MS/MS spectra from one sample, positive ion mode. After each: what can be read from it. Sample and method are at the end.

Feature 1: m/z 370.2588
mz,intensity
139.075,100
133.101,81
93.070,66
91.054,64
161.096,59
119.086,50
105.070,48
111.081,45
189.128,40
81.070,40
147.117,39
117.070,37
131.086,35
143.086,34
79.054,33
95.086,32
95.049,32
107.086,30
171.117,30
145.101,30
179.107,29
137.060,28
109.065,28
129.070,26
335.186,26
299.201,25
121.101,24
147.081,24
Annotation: Ion formula C20H36NO5+; adduct and structure open. Estimated probability 1.00. Eluted at 8.0 min.
Annotated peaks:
  79.054: C6H7+
  81.070: C6H9+
  91.054: C7H7+
  93.070: C7H9+
  95.049: C6H7O+
  95.086: C7H11+
  105.070: C8H9+
  107.086: C8H11+
  109.065: C7H9O+
  111.081: C7H11O+
  117.070: C9H9+
  119.086: C9H11+
  121.101: C9H13+
  129.070: C10H9+
  131.086: C10H11+
  133.101: C10H13+
  137.060: C8H9O2+
  139.075: C8H11O2+
  143.086: C11H11+
  145.101: C11H13+
  147.081: C10H11O+
  147.117: C11H15+
  161.096: C11H13O+
  171.117: C13H15+
  179.107: C11H15O2+
  189.128: C13H17O+
  299.201: C20H27O2+

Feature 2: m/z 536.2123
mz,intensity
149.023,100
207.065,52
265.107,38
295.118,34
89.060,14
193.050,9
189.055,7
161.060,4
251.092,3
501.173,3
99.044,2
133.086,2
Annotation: Ion C26H34NO11+, likely [M+NH4]+ of C26H30O11; structure open. Estimated probability 0.99. Eluted at 8.0 min.
Annotated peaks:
  89.060: C4H9O2+
  149.023: C8H5O3+
  189.055: C11H9O3+
  193.050: C10H9O4+
  207.065: C11H11O4+
  265.107: C14H17O5+
  295.118: C15H19O6+

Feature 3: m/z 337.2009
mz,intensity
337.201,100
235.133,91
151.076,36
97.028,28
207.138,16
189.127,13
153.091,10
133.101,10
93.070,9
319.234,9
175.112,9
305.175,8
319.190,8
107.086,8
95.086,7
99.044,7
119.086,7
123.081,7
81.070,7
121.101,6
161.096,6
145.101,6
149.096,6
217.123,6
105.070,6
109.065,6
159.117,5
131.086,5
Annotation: Ion formula C19H29O5+; adduct and structure open. Estimated probability 1.00. Eluted at 8.0 min.
Annotated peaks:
  81.070: C6H9+
  93.070: C7H9+
  95.086: C7H11+
  97.028: C5H5O2+
  99.044: C5H7O2+
  105.070: C8H9+
  107.086: C8H11+
  109.065: C7H9O+
  119.086: C9H11+
  121.101: C9H13+
  123.081: C8H11O+
  131.086: C10H11+
  133.101: C10H13+
  145.101: C11H13+
  149.096: C10H13O+
  151.076: C9H11O2+
  153.091: C9H13O2+
  159.117: C12H15+
  161.096: C11H13O+
  175.112: C12H15O+
  189.127: C13H17O+
  207.138: C13H19O2+
  217.123: C14H17O2+
  235.133: C14H19O3+
  305.175: C18H25O4+
  319.190: C19H27O4+
  337.201: C19H29O5+ (precursor)

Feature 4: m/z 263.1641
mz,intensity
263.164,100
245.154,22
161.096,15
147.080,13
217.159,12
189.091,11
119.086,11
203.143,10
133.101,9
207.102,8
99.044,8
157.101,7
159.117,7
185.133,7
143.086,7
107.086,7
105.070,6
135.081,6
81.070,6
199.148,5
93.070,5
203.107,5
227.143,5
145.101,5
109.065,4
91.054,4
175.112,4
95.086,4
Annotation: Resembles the [M+H-H2O]+ spectrum of artemisinin (CC1CCC2C(C)C(=O)OC3OC4(C)CCC1C32OO4, m/z 265.1434); the precursor differs by +CH2 -O. Ion formula C16H23O3+. The link is tentative. Eluted at 8.0 min.
Annotated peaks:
  81.070: C6H9+
  93.070: C7H9+
  95.086: C7H11+
  99.044: C5H7O2+
  105.070: C8H9+
  107.086: C8H11+
  109.065: C7H9O+
  119.086: C9H11+
  133.101: C10H13+
  135.081: C9H11O+
  143.086: C11H11+
  145.101: C11H13+
  147.080: C10H11O+
  157.101: C12H13+
  159.117: C12H15+
  161.096: C11H13O+
  175.112: C12H15O+
  185.133: C14H17+
  189.091: C12H13O2+
  199.148: C15H19+
  203.143: C14H19O+
  207.102: C12H15O3+
  217.159: C15H21O+
  227.143: C16H19O+
  245.154: C16H21O2+
  263.164: C16H23O3+ (precursor)

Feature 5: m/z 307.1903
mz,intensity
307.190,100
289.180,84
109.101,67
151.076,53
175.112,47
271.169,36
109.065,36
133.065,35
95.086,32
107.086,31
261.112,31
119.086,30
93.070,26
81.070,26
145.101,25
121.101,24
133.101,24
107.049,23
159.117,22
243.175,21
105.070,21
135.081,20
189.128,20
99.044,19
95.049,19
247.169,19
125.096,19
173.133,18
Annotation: Ion formula C18H27O4+; adduct and structure open. Estimated probability 1.00. Eluted at 8.0 min.
Annotated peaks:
  81.070: C6H9+
  93.070: C7H9+
  95.049: C6H7O+
  95.086: C7H11+
  99.044: C5H7O2+
  105.070: C8H9+
  107.049: C7H7O+
  107.086: C8H11+
  109.065: C7H9O+
  109.101: C8H13+
  119.086: C9H11+
  121.101: C9H13+
  125.096: C8H13O+
  133.065: C9H9O+
  133.101: C10H13+
  135.081: C9H11O+
  145.101: C11H13+
  151.076: C9H11O2+
  159.117: C12H15+
  173.133: C13H17+
  175.112: C12H15O+
  189.128: C13H17O+
  243.175: C17H23O+
  247.169: C16H23O2+
  271.169: C18H23O2+
  289.180: C18H25O3+
  307.190: C18H27O4+ (precursor)

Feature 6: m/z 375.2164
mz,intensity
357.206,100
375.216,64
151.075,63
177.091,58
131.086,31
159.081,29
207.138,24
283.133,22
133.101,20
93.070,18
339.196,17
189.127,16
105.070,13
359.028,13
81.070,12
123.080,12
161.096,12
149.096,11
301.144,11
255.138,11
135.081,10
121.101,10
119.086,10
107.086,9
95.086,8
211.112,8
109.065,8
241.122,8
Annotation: Ion formula C22H31O5+; adduct and structure open. Estimated probability 1.00. Eluted at 8.0 min.
Annotated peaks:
  81.070: C6H9+
  93.070: C7H9+
  95.086: C7H11+
  105.070: C8H9+
  107.086: C8H11+
  109.065: C7H9O+
  119.086: C9H11+
  121.101: C9H13+
  123.080: C8H11O+
  131.086: C10H11+
  133.101: C10H13+
  135.081: C9H11O+
  149.096: C10H13O+
  151.075: C9H11O2+
  159.081: C11H11O+
  161.096: C11H13O+
  177.091: C11H13O2+
  189.127: C13H17O+
  207.138: C13H19O2+
  211.112: C15H15O+
  241.122: C16H17O2+
  255.138: C17H19O2+
  301.144: C18H21O4+
  339.196: C22H27O3+
  357.206: C22H29O4+
  375.216: C22H31O5+ (precursor)

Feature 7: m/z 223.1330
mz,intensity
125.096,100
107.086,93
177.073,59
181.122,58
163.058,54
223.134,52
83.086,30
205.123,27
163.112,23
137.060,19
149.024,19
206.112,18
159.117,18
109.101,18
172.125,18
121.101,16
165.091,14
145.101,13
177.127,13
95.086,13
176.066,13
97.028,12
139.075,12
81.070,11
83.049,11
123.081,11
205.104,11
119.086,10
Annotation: Ion formula C13H19O3+; adduct and structure open. Estimated probability 1.00. Eluted at 8.1 min.
Annotated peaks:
  81.070: C6H9+
  83.049: C5H7O+
  83.086: C6H11+
  95.086: C7H11+
  97.028: C5H5O2+
  107.086: C8H11+
  109.101: C8H13+
  119.086: C9H11+
  121.101: C9H13+
  123.081: C8H11O+
  125.096: C8H13O+
  137.060: C8H9O2+
  139.075: C8H11O2+
  145.101: C11H13+
  159.117: C12H15+
  163.112: C11H15O+
  165.091: C10H13O2+
  177.127: C12H17O+
  181.122: C11H17O2+
  205.123: C13H17O2+
  223.134: C13H19O3+ (precursor)

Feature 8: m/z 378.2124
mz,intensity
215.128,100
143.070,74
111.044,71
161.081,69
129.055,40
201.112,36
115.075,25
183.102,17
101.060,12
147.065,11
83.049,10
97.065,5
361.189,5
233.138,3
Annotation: Ion C17H32NO8+, likely [M+NH4]+ of C17H28O8; structure open. Class: Carboxylic acids and derivatives. Estimated probability 1.00. Eluted at 8.1 min.
Candidates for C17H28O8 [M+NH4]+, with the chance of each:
  COC(=O)CCCCC(=O)OCCCCOC(=O)CCCCC(=O)O (in silico): 7%
  O=C(O)CCCCCC(=O)OCCCCOC(=O)CCCCC(=O)O (in silico): 4%
  other: 89%
Annotated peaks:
  83.049: C5H7O+
  97.065: C6H9O+
  101.060: C5H9O2+
  111.044: C6H7O2+
  115.075: C6H11O2+
  129.055: C6H9O3+
  143.070: C7H11O3+
  147.065: C6H11O4+
  161.081: C7H13O4+
  183.102: C10H15O3+
  201.112: C10H17O4+
  215.128: C11H19O4+

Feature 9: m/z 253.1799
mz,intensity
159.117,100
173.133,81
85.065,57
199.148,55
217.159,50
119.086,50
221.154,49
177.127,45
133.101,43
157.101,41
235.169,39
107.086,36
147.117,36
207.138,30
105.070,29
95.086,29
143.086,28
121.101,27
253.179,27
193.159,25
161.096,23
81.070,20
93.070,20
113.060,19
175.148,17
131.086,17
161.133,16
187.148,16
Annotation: Ion formula C15H25O3+; adduct and structure open. Estimated probability 1.00. Eluted at 8.1 min.
Annotated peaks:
  81.070: C6H9+
  85.065: C5H9O+
  93.070: C7H9+
  95.086: C7H11+
  105.070: C8H9+
  107.086: C8H11+
  113.060: C6H9O2+
  119.086: C9H11+
  121.101: C9H13+
  131.086: C10H11+
  133.101: C10H13+
  147.117: C11H15+
  157.101: C12H13+
  159.117: C12H15+
  161.133: C12H17+
  173.133: C13H17+
  175.148: C13H19+
  177.127: C12H17O+
  187.148: C14H19+
  193.159: C13H21O+
  199.148: C15H19+
  207.138: C13H19O2+
  217.159: C15H21O+
  221.154: C14H21O2+
  235.169: C15H23O2+
  253.179: C15H25O3+ (precursor)

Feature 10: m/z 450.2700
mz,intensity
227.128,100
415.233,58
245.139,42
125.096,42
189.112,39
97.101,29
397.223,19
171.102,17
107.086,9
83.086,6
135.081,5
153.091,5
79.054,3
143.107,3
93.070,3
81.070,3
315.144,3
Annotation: Tentative composition C21H40NO9+. Eluted at 8.1 min.
Annotated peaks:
  83.086: C6H11+
  97.101: C7H13+
  107.086: C8H11+
  125.096: C8H13O+
  135.081: C9H11O+
  153.091: C9H13O2+
  171.102: C9H15O3+
  189.112: C9H17O4+
  227.128: C12H19O4+
  245.139: C12H21O5+
  397.223: C21H33O7+
  415.233: C21H35O8+

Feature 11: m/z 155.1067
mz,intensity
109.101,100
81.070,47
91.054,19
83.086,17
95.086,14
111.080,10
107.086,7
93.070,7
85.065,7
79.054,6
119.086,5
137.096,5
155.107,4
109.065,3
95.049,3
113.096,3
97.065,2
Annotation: Ion formula C9H15O2+; adduct and structure open. Estimated probability 1.00. Eluted at 8.1 min.
Annotated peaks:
  79.054: C6H7+
  81.070: C6H9+
  83.086: C6H11+
  85.065: C5H9O+
  91.054: C7H7+
  93.070: C7H9+
  95.086: C7H11+
  107.086: C8H11+
  109.101: C8H13+
  111.080: C7H11O+
  119.086: C9H11+
  137.096: C9H13O+
  155.107: C9H15O2+ (precursor)

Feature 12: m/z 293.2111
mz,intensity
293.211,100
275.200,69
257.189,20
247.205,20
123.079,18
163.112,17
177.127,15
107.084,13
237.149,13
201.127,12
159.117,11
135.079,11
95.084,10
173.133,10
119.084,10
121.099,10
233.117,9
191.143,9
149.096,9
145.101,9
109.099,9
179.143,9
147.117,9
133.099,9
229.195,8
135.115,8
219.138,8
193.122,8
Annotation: Ion formula C18H29O3+; adduct and structure open. Estimated probability 1.00. Eluted at 8.1 min.
Annotated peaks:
  145.101: C11H13+
  147.117: C11H15+
  149.096: C10H13O+
  159.117: C12H15+
  163.112: C11H15O+
  173.133: C13H17+
  177.127: C12H17O+
  179.143: C12H19O+
  191.143: C13H19O+
  193.122: C12H17O2+
  219.138: C14H19O2+
  229.195: C17H25+
  237.149: C14H21O3+
  247.205: C17H27O+
  257.189: C18H25O+
  275.200: C18H27O2+
  293.211: C18H29O3+ (precursor)

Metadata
Source given for the study: environmental samples
MS platform: Q Exactive
Study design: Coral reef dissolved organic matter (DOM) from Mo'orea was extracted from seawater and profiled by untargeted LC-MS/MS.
Setting: coral reef, Mo'orea
Method: Q Exactive LC-MS/MS, PPL extract
Material: seawater DOM (PPL extract)
Title: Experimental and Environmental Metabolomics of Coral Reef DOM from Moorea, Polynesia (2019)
